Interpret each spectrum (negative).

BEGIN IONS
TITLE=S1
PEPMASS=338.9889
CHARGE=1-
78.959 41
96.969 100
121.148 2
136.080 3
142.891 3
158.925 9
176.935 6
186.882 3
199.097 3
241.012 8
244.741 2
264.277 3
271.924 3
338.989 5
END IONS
C6H13O12P2-; most likely C6H14O12P2 as [M-H]-. No structure assigned. Likely class: Organooxygen compounds. Elutes at 2.0 min. CE 35.
Candidates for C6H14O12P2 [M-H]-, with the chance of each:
  Fosfructose, O=P(O)(O)OCC1OC(O)(COP(=O)(O)O)C(O)C1O 30%
  1,6-di-O-phosphono-fructose, O=C(COP(=O)(O)O)C(O)C(O)C(O)COP(=O)(O)O 14%
  Fructose 2,6-bisphosphate, O=P(O)(O)OCC1OC(CO)(OP(=O)(O)O)C(O)C1O 13%
  none of these 43%
Peak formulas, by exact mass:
  338.989 precursor
  241.012 C6H10O8P- (loss of H3PO4)
  96.969 H2O4P-
  78.959 O3P-

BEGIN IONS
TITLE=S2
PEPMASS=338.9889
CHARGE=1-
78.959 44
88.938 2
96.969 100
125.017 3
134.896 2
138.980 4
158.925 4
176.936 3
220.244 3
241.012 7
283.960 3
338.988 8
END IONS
C6H13O12P2-; most likely C6H14O12P2 as [M-H]-. No structure assigned. Elutes at 2.1 min. CE 35.
Candidates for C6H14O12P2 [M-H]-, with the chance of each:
  Fosfructose, O=P(O)(O)OCC1OC(O)(COP(=O)(O)O)C(O)C1O 30%
  1,6-di-O-phosphono-fructose, O=C(COP(=O)(O)O)C(O)C(O)C(O)COP(=O)(O)O 14%
  Fructose 2,6-bisphosphate, O=P(O)(O)OCC1OC(CO)(OP(=O)(O)O)C(O)C1O 13%
  none of these 43%
Peak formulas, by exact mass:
  338.988 precursor
  241.012 C6H10O8P- (loss of H3PO4)
  96.969 H2O4P-
  78.959 O3P-

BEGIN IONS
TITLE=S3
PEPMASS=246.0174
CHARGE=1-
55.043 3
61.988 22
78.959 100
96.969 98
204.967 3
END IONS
Ion formula C8H9NO6P-; adduct and structure open. Elutes at 2.1 min. CE 35.
Peak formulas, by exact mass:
  96.969 H2O4P-
  78.959 O3P-

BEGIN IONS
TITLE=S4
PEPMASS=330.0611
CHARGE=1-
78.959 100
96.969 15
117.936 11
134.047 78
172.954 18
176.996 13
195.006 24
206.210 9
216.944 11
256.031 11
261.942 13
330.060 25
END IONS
[M-H]-, C10H14N5O6P, Nc1ncnc2c1ncn2C1CC(O)C(COP(=O)(O)O)O1, Deoxyadenosine monophosphate [level 2]. Elutes at 2.2 min. CE 35.
Peak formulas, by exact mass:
  330.060 precursor
  195.006 C5H8O6P-
  176.996 C5H6O5P-
  134.047 C5H4N5- deprotonated adenine
  96.969 H2O4P- dihydrogen phosphate
  78.959 O3P- metaphosphate

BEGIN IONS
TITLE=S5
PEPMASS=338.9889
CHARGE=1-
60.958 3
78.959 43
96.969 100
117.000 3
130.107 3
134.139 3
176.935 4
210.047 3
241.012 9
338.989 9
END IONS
C6H13O12P2-; most likely C6H14O12P2 as [M-H]-. No structure assigned. Elutes at 2.2 min. CE 35.
Candidates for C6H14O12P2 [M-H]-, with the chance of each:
  Fosfructose, O=P(O)(O)OCC1OC(O)(COP(=O)(O)O)C(O)C1O 30%
  1,6-di-O-phosphono-fructose, O=C(COP(=O)(O)O)C(O)C(O)C(O)COP(=O)(O)O 14%
  Fructose 2,6-bisphosphate, O=P(O)(O)OCC1OC(CO)(OP(=O)(O)O)C(O)C1O 13%
  none of these 43%
Peak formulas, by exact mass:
  338.989 precursor
  241.012 C6H10O8P- (loss of H3PO4)
  96.969 H2O4P-
  78.959 O3P-

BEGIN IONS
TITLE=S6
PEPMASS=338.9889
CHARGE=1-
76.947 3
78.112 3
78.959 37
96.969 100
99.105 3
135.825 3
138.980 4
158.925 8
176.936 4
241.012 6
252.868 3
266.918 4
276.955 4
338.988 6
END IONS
C6H13O12P2-; most likely C6H14O12P2 as [M-H]-. No structure assigned. Elutes at 2.3 min. CE 35.
Candidates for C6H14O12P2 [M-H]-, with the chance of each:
  Fosfructose, O=P(O)(O)OCC1OC(O)(COP(=O)(O)O)C(O)C1O 30%
  1,6-di-O-phosphono-fructose, O=C(COP(=O)(O)O)C(O)C(O)C(O)COP(=O)(O)O 14%
  Fructose 2,6-bisphosphate, O=P(O)(O)OCC1OC(CO)(OP(=O)(O)O)C(O)C1O 13%
  none of these 43%
Peak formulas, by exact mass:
  338.988 precursor
  241.012 C6H10O8P- (loss of H3PO4)
  96.969 H2O4P-
  78.959 O3P-

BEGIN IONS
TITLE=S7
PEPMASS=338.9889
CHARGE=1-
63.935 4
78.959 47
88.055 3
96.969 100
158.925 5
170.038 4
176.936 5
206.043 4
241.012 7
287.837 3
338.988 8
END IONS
C6H13O12P2-; most likely C6H14O12P2 as [M-H]-. No structure assigned. Elutes at 2.4 min. CE 35.
Candidates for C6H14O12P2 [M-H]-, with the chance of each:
  Fosfructose, O=P(O)(O)OCC1OC(O)(COP(=O)(O)O)C(O)C1O 30%
  1,6-di-O-phosphono-fructose, O=C(COP(=O)(O)O)C(O)C(O)C(O)COP(=O)(O)O 14%
  Fructose 2,6-bisphosphate, O=P(O)(O)OCC1OC(CO)(OP(=O)(O)O)C(O)C1O 13%
  none of these 43%
Peak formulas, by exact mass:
  338.988 precursor
  241.012 C6H10O8P- (loss of H3PO4)
  96.969 H2O4P-
  78.959 O3P-

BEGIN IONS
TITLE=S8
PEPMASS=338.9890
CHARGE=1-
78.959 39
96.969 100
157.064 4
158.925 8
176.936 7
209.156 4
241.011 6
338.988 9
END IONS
C6H13O12P2-; most likely C6H14O12P2 as [M-H]-. No structure assigned. Elutes at 2.5 min. CE 35.
Candidates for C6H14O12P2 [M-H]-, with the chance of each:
  Fosfructose, O=P(O)(O)OCC1OC(O)(COP(=O)(O)O)C(O)C1O 30%
  1,6-di-O-phosphono-fructose, O=C(COP(=O)(O)O)C(O)C(O)C(O)COP(=O)(O)O 14%
  Fructose 2,6-bisphosphate, O=P(O)(O)OCC1OC(CO)(OP(=O)(O)O)C(O)C1O 13%
  none of these 43%
Peak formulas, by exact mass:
  338.988 precursor
  241.011 C6H10O8P- (loss of H3PO4)
  96.969 H2O4P-
  78.959 O3P-

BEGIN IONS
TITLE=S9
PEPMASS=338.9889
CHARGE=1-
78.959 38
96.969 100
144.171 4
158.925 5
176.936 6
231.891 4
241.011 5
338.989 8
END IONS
C6H13O12P2-; most likely C6H14O12P2 as [M-H]-. No structure assigned. Elutes at 2.6 min. CE 35.
Candidates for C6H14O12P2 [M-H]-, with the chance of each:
  Fosfructose, O=P(O)(O)OCC1OC(O)(COP(=O)(O)O)C(O)C1O 30%
  1,6-di-O-phosphono-fructose, O=C(COP(=O)(O)O)C(O)C(O)C(O)COP(=O)(O)O 14%
  Fructose 2,6-bisphosphate, O=P(O)(O)OCC1OC(CO)(OP(=O)(O)O)C(O)C1O 13%
  none of these 43%
Peak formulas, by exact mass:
  338.989 precursor
  241.011 C6H10O8P- (loss of H3PO4)
  96.969 H2O4P-
  78.959 O3P-

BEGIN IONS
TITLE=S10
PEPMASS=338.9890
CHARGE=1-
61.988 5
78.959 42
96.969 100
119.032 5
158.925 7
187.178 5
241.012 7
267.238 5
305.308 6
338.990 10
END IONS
C6H13O12P2-; most likely C6H14O12P2 as [M-H]-. No structure assigned. Elutes at 2.7 min. CE 35.
Candidates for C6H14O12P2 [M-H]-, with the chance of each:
  Fosfructose, O=P(O)(O)OCC1OC(O)(COP(=O)(O)O)C(O)C1O 30%
  1,6-di-O-phosphono-fructose, O=C(COP(=O)(O)O)C(O)C(O)C(O)COP(=O)(O)O 14%
  Fructose 2,6-bisphosphate, O=P(O)(O)OCC1OC(CO)(OP(=O)(O)O)C(O)C1O 13%
  none of these 43%
Peak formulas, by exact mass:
  338.990 precursor
  241.012 C6H10O8P- (loss of H3PO4)
  96.969 H2O4P-
  78.959 O3P-

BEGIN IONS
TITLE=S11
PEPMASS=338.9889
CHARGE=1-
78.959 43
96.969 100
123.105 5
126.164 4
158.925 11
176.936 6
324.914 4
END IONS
C6H13O12P2-; most likely C6H14O12P2 as [M-H]-. No structure assigned. Elutes at 2.8 min. CE 35.
Candidates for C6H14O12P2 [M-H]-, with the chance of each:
  Fosfructose, O=P(O)(O)OCC1OC(O)(COP(=O)(O)O)C(O)C1O 30%
  1,6-di-O-phosphono-fructose, O=C(COP(=O)(O)O)C(O)C(O)C(O)COP(=O)(O)O 14%
  Fructose 2,6-bisphosphate, O=P(O)(O)OCC1OC(CO)(OP(=O)(O)O)C(O)C1O 13%
  none of these 43%
Peak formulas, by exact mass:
  96.969 H2O4P-
  78.959 O3P-

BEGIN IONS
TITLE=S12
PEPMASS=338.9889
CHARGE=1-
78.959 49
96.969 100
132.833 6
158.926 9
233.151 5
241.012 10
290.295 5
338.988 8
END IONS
C6H13O12P2-; most likely C6H14O12P2 as [M-H]-. No structure assigned. Elutes at 2.9 min. CE 35.
Candidates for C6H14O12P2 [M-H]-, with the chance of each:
  Fosfructose, O=P(O)(O)OCC1OC(O)(COP(=O)(O)O)C(O)C1O 30%
  1,6-di-O-phosphono-fructose, O=C(COP(=O)(O)O)C(O)C(O)C(O)COP(=O)(O)O 14%
  Fructose 2,6-bisphosphate, O=P(O)(O)OCC1OC(CO)(OP(=O)(O)O)C(O)C1O 13%
  none of these 43%
Peak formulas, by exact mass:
  338.988 precursor
  241.012 C6H10O8P- (loss of H3PO4)
  96.969 H2O4P-
  78.959 O3P-

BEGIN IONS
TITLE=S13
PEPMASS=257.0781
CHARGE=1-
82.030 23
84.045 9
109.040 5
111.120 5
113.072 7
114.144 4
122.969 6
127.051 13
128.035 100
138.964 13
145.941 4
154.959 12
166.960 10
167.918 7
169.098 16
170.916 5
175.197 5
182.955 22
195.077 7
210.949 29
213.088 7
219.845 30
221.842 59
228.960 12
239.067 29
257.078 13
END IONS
Ion formula C10H13N2O6-; adduct and structure open. Elutes at 2.9 min. CE 35.
Peak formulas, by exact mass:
  257.078 precursor
  239.067 C10H11N2O5- (loss of H2O)
  213.088 C9H13N2O4- (loss of CO2)
  195.077 C9H11N2O3- (loss of CH2O3)
  169.098 C8H13N2O2- (loss of C2O4)
  128.035 C5H6NO3-
  127.051 C5H7N2O2-
  113.072 C5H9N2O-
  109.040 C5H5N2O-
  84.045 C4H6NO-
  82.030 C4H4NO-

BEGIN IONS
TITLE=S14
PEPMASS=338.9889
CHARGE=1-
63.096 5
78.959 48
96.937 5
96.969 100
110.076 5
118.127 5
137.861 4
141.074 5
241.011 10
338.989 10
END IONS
C6H13O12P2-; most likely C6H14O12P2 as [M-H]-. No structure assigned. Likely class: Organooxygen compounds. Elutes at 3.0 min. CE 35.
Candidates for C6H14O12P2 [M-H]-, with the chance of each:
  Fosfructose, O=P(O)(O)OCC1OC(O)(COP(=O)(O)O)C(O)C1O 30%
  1,6-di-O-phosphono-fructose, O=C(COP(=O)(O)O)C(O)C(O)C(O)COP(=O)(O)O 14%
  Fructose 2,6-bisphosphate, O=P(O)(O)OCC1OC(CO)(OP(=O)(O)O)C(O)C1O 13%
  none of these 43%
Peak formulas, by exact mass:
  338.989 precursor
  241.011 C6H10O8P- (loss of H3PO4)
  96.969 H2O4P-
  78.959 O3P-

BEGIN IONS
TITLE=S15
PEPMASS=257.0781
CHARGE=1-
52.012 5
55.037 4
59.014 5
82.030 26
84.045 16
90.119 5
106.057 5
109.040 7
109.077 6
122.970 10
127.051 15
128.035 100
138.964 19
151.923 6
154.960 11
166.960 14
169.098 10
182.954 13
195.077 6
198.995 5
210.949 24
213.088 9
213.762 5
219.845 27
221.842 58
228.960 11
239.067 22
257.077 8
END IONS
Ion formula C10H13N2O6-; adduct and structure open. Elutes at 3.0 min. CE 35.
Peak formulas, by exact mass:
  257.077 precursor
  239.067 C10H11N2O5- (loss of H2O)
  213.088 C9H13N2O4- (loss of CO2)
  195.077 C9H11N2O3- (loss of CH2O3)
  169.098 C8H13N2O2- (loss of C2O4)
  128.035 C5H6NO3-
  127.051 C5H7N2O2-
  109.077 C6H9N2-
  109.040 C5H5N2O-
  84.045 C4H6NO-
  82.030 C4H4NO-
  59.014 C2H3O2-

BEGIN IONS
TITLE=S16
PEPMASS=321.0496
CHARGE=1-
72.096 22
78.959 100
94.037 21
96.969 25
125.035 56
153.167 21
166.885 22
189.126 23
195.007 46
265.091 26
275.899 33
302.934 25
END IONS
C10H14N2O8P-; most likely C10H15N2O8P as [M-H]-. No structure assigned. Elutes at 3.0 min. CE 35.
Candidates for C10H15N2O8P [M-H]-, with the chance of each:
  Cc1cn(C2CC(OP(=O)(O)O)C(CO)O2)c(=O)[nH]c1=O 29%
  Thymidine 5'-monophosphate, Cc1cn(C2CC(O)C(COP(=O)(O)O)O2)c(=O)nc1O 19%
  COc1ccn(C2CC(O)C(COP(=O)(O)O)O2)c(=O)n1 4%
  none of these 48%
Peak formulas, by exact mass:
  195.007 C5H8O6P-
  125.035 C5H5N2O2-
  96.969 H2O4P-
  78.959 O3P-

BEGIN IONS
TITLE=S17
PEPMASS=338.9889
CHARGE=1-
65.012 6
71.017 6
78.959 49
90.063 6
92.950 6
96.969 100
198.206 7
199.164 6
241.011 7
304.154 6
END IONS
C6H13O12P2-; most likely C6H14O12P2 as [M-H]-. No structure assigned. Elutes at 3.2 min. CE 35.
Candidates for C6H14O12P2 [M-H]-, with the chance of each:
  Fosfructose, O=P(O)(O)OCC1OC(O)(COP(=O)(O)O)C(O)C1O 30%
  1,6-di-O-phosphono-fructose, O=C(COP(=O)(O)O)C(O)C(O)C(O)COP(=O)(O)O 14%
  Fructose 2,6-bisphosphate, O=P(O)(O)OCC1OC(CO)(OP(=O)(O)O)C(O)C1O 13%
  none of these 43%
Peak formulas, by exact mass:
  241.011 C6H10O8P- (loss of H3PO4)
  96.969 H2O4P-
  78.959 O3P-

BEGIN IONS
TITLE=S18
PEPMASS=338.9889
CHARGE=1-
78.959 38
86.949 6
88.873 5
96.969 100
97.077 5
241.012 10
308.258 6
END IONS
C6H13O12P2-; most likely C6H14O12P2 as [M-H]-. No structure assigned. Elutes at 3.3 min. CE 35.
Candidates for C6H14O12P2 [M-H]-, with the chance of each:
  Fosfructose, O=P(O)(O)OCC1OC(O)(COP(=O)(O)O)C(O)C1O 30%
  1,6-di-O-phosphono-fructose, O=C(COP(=O)(O)O)C(O)C(O)C(O)COP(=O)(O)O 14%
  Fructose 2,6-bisphosphate, O=P(O)(O)OCC1OC(CO)(OP(=O)(O)O)C(O)C1O 13%
  none of these 43%
Peak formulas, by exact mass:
  241.012 C6H10O8P- (loss of H3PO4)
  96.969 H2O4P-
  78.959 O3P-

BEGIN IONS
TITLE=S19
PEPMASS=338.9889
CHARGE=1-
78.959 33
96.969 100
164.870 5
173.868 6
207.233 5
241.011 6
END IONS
C6H13O12P2-; most likely C6H14O12P2 as [M-H]-. No structure assigned. Elutes at 3.3 min. CE 35.
Candidates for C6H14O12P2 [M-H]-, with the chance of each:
  Fosfructose, O=P(O)(O)OCC1OC(O)(COP(=O)(O)O)C(O)C1O 30%
  1,6-di-O-phosphono-fructose, O=C(COP(=O)(O)O)C(O)C(O)C(O)COP(=O)(O)O 14%
  Fructose 2,6-bisphosphate, O=P(O)(O)OCC1OC(CO)(OP(=O)(O)O)C(O)C1O 13%
  none of these 43%
Peak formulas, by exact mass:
  241.011 C6H10O8P- (loss of H3PO4)
  96.969 H2O4P-
  78.959 O3P-

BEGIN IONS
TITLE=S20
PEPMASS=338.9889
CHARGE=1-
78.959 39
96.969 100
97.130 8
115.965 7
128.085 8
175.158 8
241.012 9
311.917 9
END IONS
C6H13O12P2-; most likely C6H14O12P2 as [M-H]-. No structure assigned. Elutes at 3.4 min. CE 35.
Candidates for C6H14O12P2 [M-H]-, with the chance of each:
  Fosfructose, O=P(O)(O)OCC1OC(O)(COP(=O)(O)O)C(O)C1O 30%
  1,6-di-O-phosphono-fructose, O=C(COP(=O)(O)O)C(O)C(O)C(O)COP(=O)(O)O 14%
  Fructose 2,6-bisphosphate, O=P(O)(O)OCC1OC(CO)(OP(=O)(O)O)C(O)C1O 13%
  none of these 43%
Peak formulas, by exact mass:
  241.012 C6H10O8P- (loss of H3PO4)
  96.969 H2O4P-
  78.959 O3P-

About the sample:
Species: Vibrio cholerae
MS platform: Thermo Fusion Orbitrap
Strain: N16961 background
Material: bacterial cells
Method: rp neg
Sample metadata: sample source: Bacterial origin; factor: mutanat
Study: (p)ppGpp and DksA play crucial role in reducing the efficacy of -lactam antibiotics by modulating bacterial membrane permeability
